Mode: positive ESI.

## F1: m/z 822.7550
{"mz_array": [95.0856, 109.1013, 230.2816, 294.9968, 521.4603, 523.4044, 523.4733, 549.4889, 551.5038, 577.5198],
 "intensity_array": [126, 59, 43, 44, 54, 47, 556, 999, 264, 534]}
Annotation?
triacylglycerol; TG 48:1; C51H96O6; [M+NH4]+. Eluted at 821 s. CE 35.
Fragment ions: 95.0856 C7H11+ | 109.1013 C8H13+ | 523.4733 C33H63O4+ | 549.4889 C35H65O4+ | 551.5038 C35H67O4+ | 577.5198 C37H69O4+

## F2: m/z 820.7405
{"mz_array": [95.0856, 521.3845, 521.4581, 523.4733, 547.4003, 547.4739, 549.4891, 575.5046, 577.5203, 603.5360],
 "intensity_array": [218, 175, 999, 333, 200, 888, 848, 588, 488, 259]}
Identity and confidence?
[M+NH4]+ of TG 48:2, C51H94O6 (rule-based lipid annotation). Eluted at 822 s. CE 35.
Fragment ions: 95.0856 C7H11+ | 521.4581 C33H61O4+ | 523.4733 C33H63O4+ | 547.4739 C35H63O4+ | 549.4891 C35H65O4+ | 575.5046 C37H67O4+ | 577.5203 C37H69O4+ | 603.5360 C39H71O4+

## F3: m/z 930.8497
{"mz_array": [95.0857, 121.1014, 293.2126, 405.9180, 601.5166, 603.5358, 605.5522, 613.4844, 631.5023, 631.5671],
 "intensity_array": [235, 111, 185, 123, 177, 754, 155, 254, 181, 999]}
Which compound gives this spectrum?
Ion formula probably C59H112NO6+. Eluted at 823 s. CE 35.
Fragment ions: 95.0857 C7H11+ | 293.2126 C18H29O3+ | 603.5358 C39H71O4+ | 605.5522 C39H73O4+ | 631.5671 C41H75O4+

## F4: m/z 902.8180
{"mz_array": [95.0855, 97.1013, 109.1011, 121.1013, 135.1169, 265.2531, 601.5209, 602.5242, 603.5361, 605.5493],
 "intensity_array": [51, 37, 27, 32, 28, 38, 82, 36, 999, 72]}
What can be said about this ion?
[M+NH4]+ of TG 54:3, C57H104O6 (rule-based lipid annotation). Eluted at 823 s. CE 35.
Fragment ions: 95.0855 C7H11+ | 601.5209 C39H69O4+ | 603.5361 C39H71O4+ | 605.5493 C39H73O4+

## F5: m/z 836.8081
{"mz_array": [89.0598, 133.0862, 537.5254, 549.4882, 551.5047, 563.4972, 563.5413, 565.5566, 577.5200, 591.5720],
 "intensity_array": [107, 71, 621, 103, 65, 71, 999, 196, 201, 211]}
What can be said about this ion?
Ion formula probably C53H106NO5+. Eluted at 823 s. CE 35.
Fragment ions: 537.5254 C35H69O3+ | 551.5047 C35H67O4+ | 563.5413 C37H71O3+ | 565.5566 C37H73O3+ | 591.5720 C39H75O3+

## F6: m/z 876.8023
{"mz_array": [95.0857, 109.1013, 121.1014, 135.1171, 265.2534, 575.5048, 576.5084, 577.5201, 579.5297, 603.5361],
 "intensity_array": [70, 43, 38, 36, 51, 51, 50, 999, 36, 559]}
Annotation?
Level 3: TG 52:2 | C55H102O6 | [M+NH4]+. Sum composition; the individual chains are not resolved. Eluted at 824 s. CE 35.
Fragment ions: 95.0857 C7H11+ | 109.1013 C8H13+ | 265.2534 C18H33O+ | 575.5048 C37H67O4+ | 577.5201 C37H69O4+ | 603.5361 C39H71O4+

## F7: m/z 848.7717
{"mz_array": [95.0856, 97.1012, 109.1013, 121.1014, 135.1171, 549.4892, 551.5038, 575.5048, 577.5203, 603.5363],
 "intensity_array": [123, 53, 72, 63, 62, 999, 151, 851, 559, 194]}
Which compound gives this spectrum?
Level 3: TG 50:2 | C53H98O6 | [M+NH4]+. Sum composition; the individual chains are not resolved. Eluted at 824 s. CE 35.
Fragment ions: 95.0856 C7H11+ | 97.1012 C7H13+ | 109.1013 C8H13+ | 549.4892 C35H65O4+ | 551.5038 C35H67O4+ | 575.5048 C37H67O4+ | 577.5203 C37H69O4+ | 603.5363 C39H71O4+

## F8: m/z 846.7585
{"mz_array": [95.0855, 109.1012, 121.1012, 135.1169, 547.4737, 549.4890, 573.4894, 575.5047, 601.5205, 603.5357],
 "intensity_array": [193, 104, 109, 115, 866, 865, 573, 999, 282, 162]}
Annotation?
Lipid: TG 50:3 (C53H96O6, [M+NH4]+). Sum composition; the individual chains are not resolved. Eluted at 825 s. CE 35.
Fragment ions: 95.0855 C7H11+ | 109.1012 C8H13+ | 547.4737 C35H63O4+ | 549.4890 C35H65O4+ | 573.4894 C37H65O4+ | 575.5047 C37H67O4+ | 601.5205 C39H69O4+ | 603.5357 C39H71O4+

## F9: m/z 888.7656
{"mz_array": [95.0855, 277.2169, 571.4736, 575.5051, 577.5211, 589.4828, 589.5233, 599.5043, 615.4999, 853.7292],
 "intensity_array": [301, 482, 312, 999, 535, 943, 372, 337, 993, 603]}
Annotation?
Ion C55H102NO7+, likely [M+NH4]+ of C55H98O7; structure open. Class: Glycerolipids. Eluted at 826 s. CE 35.
Fragment ions: 95.0855 C7H11+ | 277.2169 C18H29O2+ | 571.4736 C37H63O4+ | 575.5051 C37H67O4+ | 577.5211 C37H69O4+ | 589.4828 C37H65O5+ | 599.5043 C39H67O4+ | 615.4999 C39H67O5+ | 853.7292 C55H97O6+ (H2O + NH3 lost)

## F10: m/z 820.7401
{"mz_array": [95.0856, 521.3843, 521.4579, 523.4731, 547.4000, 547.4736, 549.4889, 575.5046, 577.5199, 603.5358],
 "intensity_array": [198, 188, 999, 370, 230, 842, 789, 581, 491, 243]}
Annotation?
triacylglycerol; TG 48:2; C51H94O6; [M+NH4]+. Eluted at 826 s. CE 35.
Fragment ions: 95.0856 C7H11+ | 521.4579 C33H61O4+ | 523.4731 C33H63O4+ | 547.4736 C35H63O4+ | 549.4889 C35H65O4+ | 575.5046 C37H67O4+ | 577.5199 C37H69O4+ | 603.5358 C39H71O4+

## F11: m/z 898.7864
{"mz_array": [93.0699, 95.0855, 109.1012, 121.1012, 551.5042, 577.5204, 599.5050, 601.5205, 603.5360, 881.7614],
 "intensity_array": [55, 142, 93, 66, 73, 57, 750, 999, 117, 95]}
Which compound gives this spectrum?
Ion C57H104NO6+, likely [M+NH4]+ of C57H100O6; structure open. Class: Glycerolipids. Eluted at 827 s. CE 35.
Fragment ions: 93.0699 C7H9+ | 95.0855 C7H11+ | 109.1012 C8H13+ | 551.5042 C35H67O4+ | 577.5204 C37H69O4+ | 599.5050 C39H67O4+ | 601.5205 C39H69O4+ | 603.5360 C39H71O4+ | 881.7614 C57H101O6+ (NH3 lost)

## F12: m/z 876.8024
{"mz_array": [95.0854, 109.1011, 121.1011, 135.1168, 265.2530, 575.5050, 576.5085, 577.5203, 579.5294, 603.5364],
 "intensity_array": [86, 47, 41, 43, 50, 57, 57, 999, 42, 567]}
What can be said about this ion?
[M+NH4]+ of TG 52:2, C55H102O6 (rule-based lipid annotation). Eluted at 828 s. CE 35.
Fragment ions: 95.0854 C7H11+ | 109.1011 C8H13+ | 265.2530 C18H33O+ | 575.5050 C37H67O4+ | 577.5203 C37H69O4+ | 603.5364 C39H71O4+

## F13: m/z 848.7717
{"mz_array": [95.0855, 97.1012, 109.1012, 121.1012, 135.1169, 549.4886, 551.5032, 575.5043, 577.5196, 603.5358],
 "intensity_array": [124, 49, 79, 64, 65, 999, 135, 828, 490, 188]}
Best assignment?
[M+NH4]+ of TG 50:2, C53H98O6 (rule-based lipid annotation). Eluted at 828 s. CE 35.
Fragment ions: 95.0855 C7H11+ | 97.1012 C7H13+ | 109.1012 C8H13+ | 549.4886 C35H65O4+ | 551.5032 C35H67O4+ | 575.5043 C37H67O4+ | 577.5196 C37H69O4+ | 603.5358 C39H71O4+

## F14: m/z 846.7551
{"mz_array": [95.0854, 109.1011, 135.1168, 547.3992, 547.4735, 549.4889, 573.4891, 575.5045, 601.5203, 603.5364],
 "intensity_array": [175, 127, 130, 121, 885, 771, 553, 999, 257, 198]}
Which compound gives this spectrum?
triacylglycerol; TG 50:3; C53H96O6; [M+NH4]+. Only the total of carbons and double bonds is known. Eluted at 828 s. CE 35.
Fragment ions: 95.0854 C7H11+ | 109.1011 C8H13+ | 547.4735 C35H63O4+ | 549.4889 C35H65O4+ | 573.4891 C37H65O4+ | 575.5045 C37H67O4+ | 601.5203 C39H69O4+ | 603.5364 C39H71O4+

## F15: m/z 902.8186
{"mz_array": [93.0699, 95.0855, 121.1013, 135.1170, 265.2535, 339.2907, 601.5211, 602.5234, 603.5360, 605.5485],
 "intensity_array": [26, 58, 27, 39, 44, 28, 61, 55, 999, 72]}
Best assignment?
Lipid: TG 54:3 (C57H104O6, [M+NH4]+). Only the total of carbons and double bonds is known. Eluted at 830 s. CE 35.
Fragment ions: 95.0855 C7H11+ | 265.2535 C18H33O+ | 601.5211 C39H69O4+ | 603.5360 C39H71O4+ | 605.5485 C39H73O4+

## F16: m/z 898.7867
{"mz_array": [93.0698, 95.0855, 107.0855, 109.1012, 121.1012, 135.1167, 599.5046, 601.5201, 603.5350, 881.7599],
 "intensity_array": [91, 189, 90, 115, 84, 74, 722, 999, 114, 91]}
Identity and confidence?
Ion C57H104NO6+, likely [M+NH4]+ of C57H100O6; structure open. Class: Glycerolipids. Eluted at 830 s. CE 35.
Fragment ions: 93.0698 C7H9+ | 95.0855 C7H11+ | 107.0855 C8H11+ | 109.1012 C8H13+ | 599.5046 C39H67O4+ | 601.5201 C39H69O4+ | 603.5350 C39H71O4+ | 881.7599 C57H101O6+ (NH3 lost)

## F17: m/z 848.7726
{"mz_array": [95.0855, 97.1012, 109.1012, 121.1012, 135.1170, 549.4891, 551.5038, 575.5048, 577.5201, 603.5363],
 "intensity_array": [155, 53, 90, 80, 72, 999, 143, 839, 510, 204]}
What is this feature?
triacylglycerol; TG 50:2; C53H98O6; [M+NH4]+. Eluted at 832 s. CE 35.
Fragment ions: 95.0855 C7H11+ | 97.1012 C7H13+ | 109.1012 C8H13+ | 549.4891 C35H65O4+ | 551.5038 C35H67O4+ | 575.5048 C37H67O4+ | 577.5201 C37H69O4+ | 603.5363 C39H71O4+

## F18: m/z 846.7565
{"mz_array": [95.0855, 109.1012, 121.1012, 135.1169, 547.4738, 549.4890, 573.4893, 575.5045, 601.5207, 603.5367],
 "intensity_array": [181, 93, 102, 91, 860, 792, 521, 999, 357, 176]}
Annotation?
[M+NH4]+ of TG 50:3, C53H96O6 (rule-based lipid annotation). Eluted at 832 s. CE 35.
Fragment ions: 95.0855 C7H11+ | 109.1012 C8H13+ | 547.4738 C35H63O4+ | 549.4890 C35H65O4+ | 573.4893 C37H65O4+ | 575.5045 C37H67O4+ | 601.5207 C39H69O4+ | 603.5367 C39H71O4+

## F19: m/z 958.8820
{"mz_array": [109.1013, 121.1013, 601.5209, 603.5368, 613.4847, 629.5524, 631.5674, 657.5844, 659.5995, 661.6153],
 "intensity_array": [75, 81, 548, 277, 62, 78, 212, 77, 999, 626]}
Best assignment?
triacylglycerol; TG 58:3; C61H112O6; [M+NH4]+. Sum composition; the individual chains are not resolved. Eluted at 833 s. CE 35.
Fragment ions: 109.1013 C8H13+ | 601.5209 C39H69O4+ | 603.5368 C39H71O4+ | 629.5524 C41H73O4+ | 631.5674 C41H75O4+ | 657.5844 C43H77O4+ | 659.5995 C43H79O4+ | 661.6153 C43H81O4+

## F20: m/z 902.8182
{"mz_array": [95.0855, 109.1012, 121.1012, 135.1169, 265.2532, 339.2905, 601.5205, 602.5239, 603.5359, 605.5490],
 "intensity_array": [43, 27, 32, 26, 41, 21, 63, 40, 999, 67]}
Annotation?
Level 3: TG 54:3 | C57H104O6 | [M+NH4]+. Eluted at 833 s. CE 35.
Fragment ions: 95.0855 C7H11+ | 265.2532 C18H33O+ | 601.5205 C39H69O4+ | 603.5359 C39H71O4+ | 605.5490 C39H73O4+

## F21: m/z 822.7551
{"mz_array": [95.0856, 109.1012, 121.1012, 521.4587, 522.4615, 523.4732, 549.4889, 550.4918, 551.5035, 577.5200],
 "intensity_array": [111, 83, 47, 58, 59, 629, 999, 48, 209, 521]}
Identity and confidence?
[M+NH4]+ of TG 48:1, C51H96O6 (rule-based lipid annotation). Eluted at 833 s. CE 35.
Fragment ions: 95.0856 C7H11+ | 109.1012 C8H13+ | 521.4587 C33H61O4+ | 523.4732 C33H63O4+ | 549.4889 C35H65O4+ | 551.5035 C35H67O4+ | 577.5200 C37H69O4+

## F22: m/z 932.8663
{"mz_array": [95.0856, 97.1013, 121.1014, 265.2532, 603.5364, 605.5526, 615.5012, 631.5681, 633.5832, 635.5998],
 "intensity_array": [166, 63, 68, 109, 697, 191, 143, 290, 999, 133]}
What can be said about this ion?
Ion C59H114NO6+, likely [M+NH4]+ of C59H110O6; structure open. Eluted at 834 s. CE 35.
Fragment ions: 95.0856 C7H11+ | 97.1013 C7H13+ | 265.2532 C18H33O+ | 603.5364 C39H71O4+ | 605.5526 C39H73O4+ | 631.5681 C41H75O4+ | 633.5832 C41H77O4+ | 635.5998 C41H79O4+

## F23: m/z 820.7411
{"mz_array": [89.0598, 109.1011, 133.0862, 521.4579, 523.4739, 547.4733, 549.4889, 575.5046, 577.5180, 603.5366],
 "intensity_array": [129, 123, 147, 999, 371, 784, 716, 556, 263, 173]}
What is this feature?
Level 3: TG 48:2 | C51H94O6 | [M+NH4]+. Only the total of carbons and double bonds is known. Eluted at 834 s. CE 35.
Fragment ions: 109.1011 C8H13+ | 521.4579 C33H61O4+ | 523.4739 C33H63O4+ | 547.4733 C35H63O4+ | 549.4889 C35H65O4+ | 575.5046 C37H67O4+ | 577.5180 C37H69O4+ | 603.5366 C39H71O4+

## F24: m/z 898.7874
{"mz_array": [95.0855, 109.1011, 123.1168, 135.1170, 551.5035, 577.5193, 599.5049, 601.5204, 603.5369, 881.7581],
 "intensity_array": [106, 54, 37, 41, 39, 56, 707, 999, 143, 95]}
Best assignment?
Ion C57H104NO6+, likely [M+NH4]+ of C57H100O6; structure open. Class: Glycerolipids. Eluted at 835 s. CE 35.
Fragment ions: 95.0855 C7H11+ | 109.1011 C8H13+ | 577.5193 C37H69O4+ | 599.5049 C39H67O4+ | 601.5204 C39H69O4+ | 603.5369 C39H71O4+ | 881.7581 C57H101O6+ (NH3 lost)

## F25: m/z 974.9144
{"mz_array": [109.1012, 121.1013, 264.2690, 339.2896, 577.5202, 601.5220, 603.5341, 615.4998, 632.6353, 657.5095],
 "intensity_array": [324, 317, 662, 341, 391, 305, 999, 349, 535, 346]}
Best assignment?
Ion formula C62H120NO6+; adduct and structure open. Class: Glycerolipids. Eluted at 835 s. CE 35.
Fragment ions: 109.1012 C8H13+ | 264.2690 C18H34N+ | 339.2896 C21H39O3+ | 577.5202 C37H69O4+ | 603.5341 C39H71O4+ | 632.6353 C42H82NO2+

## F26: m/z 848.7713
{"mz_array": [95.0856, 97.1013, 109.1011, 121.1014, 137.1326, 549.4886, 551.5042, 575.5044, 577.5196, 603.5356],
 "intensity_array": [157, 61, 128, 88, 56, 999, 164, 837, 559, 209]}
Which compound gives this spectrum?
[M+NH4]+ of TG 50:2, C53H98O6 (rule-based lipid annotation). Only the total of carbons and double bonds is known. Eluted at 835 s. CE 35.
Fragment ions: 95.0856 C7H11+ | 97.1013 C7H13+ | 109.1011 C8H13+ | 137.1326 C10H17+ | 549.4886 C35H65O4+ | 551.5042 C35H67O4+ | 575.5044 C37H67O4+ | 577.5196 C37H69O4+ | 603.5356 C39H71O4+

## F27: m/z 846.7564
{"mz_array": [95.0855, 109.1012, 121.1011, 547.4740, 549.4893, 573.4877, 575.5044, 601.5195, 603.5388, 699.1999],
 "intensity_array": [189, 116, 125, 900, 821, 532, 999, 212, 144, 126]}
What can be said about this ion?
triacylglycerol; TG 50:3; C53H96O6; [M+NH4]+. Sum composition; the individual chains are not resolved. Eluted at 836 s. CE 35.
Fragment ions: 95.0855 C7H11+ | 109.1012 C8H13+ | 547.4740 C35H63O4+ | 549.4893 C35H65O4+ | 573.4877 C37H65O4+ | 575.5044 C37H67O4+ | 601.5195 C39H69O4+

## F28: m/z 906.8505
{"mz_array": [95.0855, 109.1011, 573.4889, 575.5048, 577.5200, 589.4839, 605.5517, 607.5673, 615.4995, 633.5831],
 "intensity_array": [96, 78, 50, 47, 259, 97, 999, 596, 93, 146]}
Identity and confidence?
Level 3: TG 54:1 | C57H108O6 | [M+NH4]+. Sum composition; the individual chains are not resolved. Eluted at 836 s. CE 35.
Fragment ions: 95.0855 C7H11+ | 109.1011 C8H13+ | 577.5200 C37H69O4+ | 605.5517 C39H73O4+ | 607.5673 C39H75O4+ | 633.5831 C41H77O4+

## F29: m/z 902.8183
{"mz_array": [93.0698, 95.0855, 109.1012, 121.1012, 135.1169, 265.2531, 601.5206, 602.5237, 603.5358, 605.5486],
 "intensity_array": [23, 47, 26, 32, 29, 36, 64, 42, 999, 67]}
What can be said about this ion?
Lipid: TG 54:3 (C57H104O6, [M+NH4]+). Sum composition; the individual chains are not resolved. Eluted at 836 s. CE 35.
Fragment ions: 95.0855 C7H11+ | 601.5206 C39H69O4+ | 603.5358 C39H71O4+ | 605.5486 C39H73O4+

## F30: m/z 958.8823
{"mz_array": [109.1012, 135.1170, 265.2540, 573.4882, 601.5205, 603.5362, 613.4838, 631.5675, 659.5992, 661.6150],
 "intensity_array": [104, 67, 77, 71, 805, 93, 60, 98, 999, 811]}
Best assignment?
triacylglycerol; TG 58:3; C61H112O6; [M+NH4]+. Eluted at 836 s. CE 35.
Fragment ions: 109.1012 C8H13+ | 573.4882 C37H65O4+ | 601.5205 C39H69O4+ | 603.5362 C39H71O4+ | 631.5675 C41H75O4+ | 659.5992 C43H79O4+ | 661.6150 C43H81O4+

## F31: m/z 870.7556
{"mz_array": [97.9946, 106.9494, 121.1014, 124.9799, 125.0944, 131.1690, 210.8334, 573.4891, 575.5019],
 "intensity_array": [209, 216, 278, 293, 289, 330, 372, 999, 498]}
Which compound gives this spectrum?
Ion formula C53H101NNaO6+; adduct and structure open. This ion alone may not settle the call. Eluted at 836 s. CE 35.
Fragment ions: 125.0944 C6H14NaO+ | 573.4891 C37H65O4+

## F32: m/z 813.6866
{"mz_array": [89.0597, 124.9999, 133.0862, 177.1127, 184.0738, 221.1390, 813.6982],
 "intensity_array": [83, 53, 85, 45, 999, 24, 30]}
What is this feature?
[M+H]+ of SM 42:2;O2, C47H93N2O6P. Eluted at 837 s. CE 35.
Fragment ions: 124.9999 C2H6O4P+ | 184.0738 C5H15NO4P+

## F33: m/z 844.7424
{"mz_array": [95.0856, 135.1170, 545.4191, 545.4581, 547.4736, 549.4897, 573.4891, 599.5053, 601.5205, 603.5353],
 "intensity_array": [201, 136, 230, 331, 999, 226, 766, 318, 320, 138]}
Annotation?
Ion C53H98NO6+, likely [M+NH4]+ of C53H94O6; structure open. Class: Glycerolipids. Eluted at 837 s. CE 35.
Fragment ions: 95.0856 C7H11+ | 545.4191 C34H57O5+ | 545.4581 C35H61O4+ | 547.4736 C35H63O4+ | 549.4897 C35H65O4+ | 573.4891 C37H65O4+ | 599.5053 C39H67O4+ | 601.5205 C39H69O4+ | 603.5353 C39H71O4+

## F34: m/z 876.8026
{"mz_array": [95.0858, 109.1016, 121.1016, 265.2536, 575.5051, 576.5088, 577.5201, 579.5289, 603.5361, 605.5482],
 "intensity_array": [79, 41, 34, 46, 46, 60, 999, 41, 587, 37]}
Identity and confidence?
[M+NH4]+ of TG 52:2, C55H102O6 (rule-based lipid annotation). Sum composition; the individual chains are not resolved. Eluted at 837 s. CE 35.
Fragment ions: 95.0858 C7H11+ | 109.1016 C8H13+ | 265.2536 C18H33O+ | 575.5051 C37H67O4+ | 577.5201 C37H69O4+ | 603.5361 C39H71O4+

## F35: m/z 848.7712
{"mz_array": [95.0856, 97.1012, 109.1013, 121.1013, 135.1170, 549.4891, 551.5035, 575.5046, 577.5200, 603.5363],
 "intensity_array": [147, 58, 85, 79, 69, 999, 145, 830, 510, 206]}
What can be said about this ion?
[M+NH4]+ of TG 50:2, C53H98O6 (rule-based lipid annotation). Only the total of carbons and double bonds is known. Eluted at 838 s. CE 35.
Fragment ions: 95.0856 C7H11+ | 97.1012 C7H13+ | 109.1013 C8H13+ | 549.4891 C35H65O4+ | 551.5035 C35H67O4+ | 575.5046 C37H67O4+ | 577.5200 C37H69O4+ | 603.5363 C39H71O4+

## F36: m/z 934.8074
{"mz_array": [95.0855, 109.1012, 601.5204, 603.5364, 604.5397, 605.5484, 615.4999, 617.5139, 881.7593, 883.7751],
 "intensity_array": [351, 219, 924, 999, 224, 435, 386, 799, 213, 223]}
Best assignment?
Ion C57H108NO8+, likely [M+NH4]+ of C57H104O8; structure open. Class: Glycerolipids. Eluted at 838 s. CE 35.
Fragment ions: 95.0855 C7H11+ | 109.1012 C8H13+ | 601.5204 C39H69O4+ | 603.5364 C39H71O4+ | 605.5484 C39H73O4+ | 617.5139 C39H69O5+ | 881.7593 C57H101O6+ (2 H2O + NH3 lost)

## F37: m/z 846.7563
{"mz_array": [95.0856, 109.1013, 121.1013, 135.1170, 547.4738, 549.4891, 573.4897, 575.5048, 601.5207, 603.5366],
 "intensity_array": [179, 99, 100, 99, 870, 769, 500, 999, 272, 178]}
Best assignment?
Lipid: TG 50:3 (C53H96O6, [M+NH4]+). Only the total of carbons and double bonds is known. Eluted at 839 s. CE 35.
Fragment ions: 95.0856 C7H11+ | 109.1013 C8H13+ | 547.4738 C35H63O4+ | 549.4891 C35H65O4+ | 573.4897 C37H65O4+ | 575.5048 C37H67O4+ | 601.5207 C39H69O4+ | 603.5366 C39H71O4+

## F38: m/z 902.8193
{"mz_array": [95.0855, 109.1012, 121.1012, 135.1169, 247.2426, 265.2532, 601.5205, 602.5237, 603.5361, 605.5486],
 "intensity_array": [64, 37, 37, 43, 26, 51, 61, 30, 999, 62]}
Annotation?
Level 3: TG 54:3 | C57H104O6 | [M+NH4]+. Eluted at 839 s. CE 35.
Fragment ions: 95.0855 C7H11+ | 265.2532 C18H33O+ | 601.5205 C39H69O4+ | 603.5361 C39H71O4+ | 605.5486 C39H73O4+

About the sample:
Organism: Homo sapiens
Instrument: Obitrap ID-X Tribrid
Study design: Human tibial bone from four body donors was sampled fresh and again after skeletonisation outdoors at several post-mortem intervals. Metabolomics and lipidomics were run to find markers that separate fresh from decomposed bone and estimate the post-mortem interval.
Clinical group: deceased body donor
Method: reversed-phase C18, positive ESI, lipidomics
Time: 2-10 days (fresh, pre-placement)
Decomposition stage: Fresh
Material: tibial bone
Dataset: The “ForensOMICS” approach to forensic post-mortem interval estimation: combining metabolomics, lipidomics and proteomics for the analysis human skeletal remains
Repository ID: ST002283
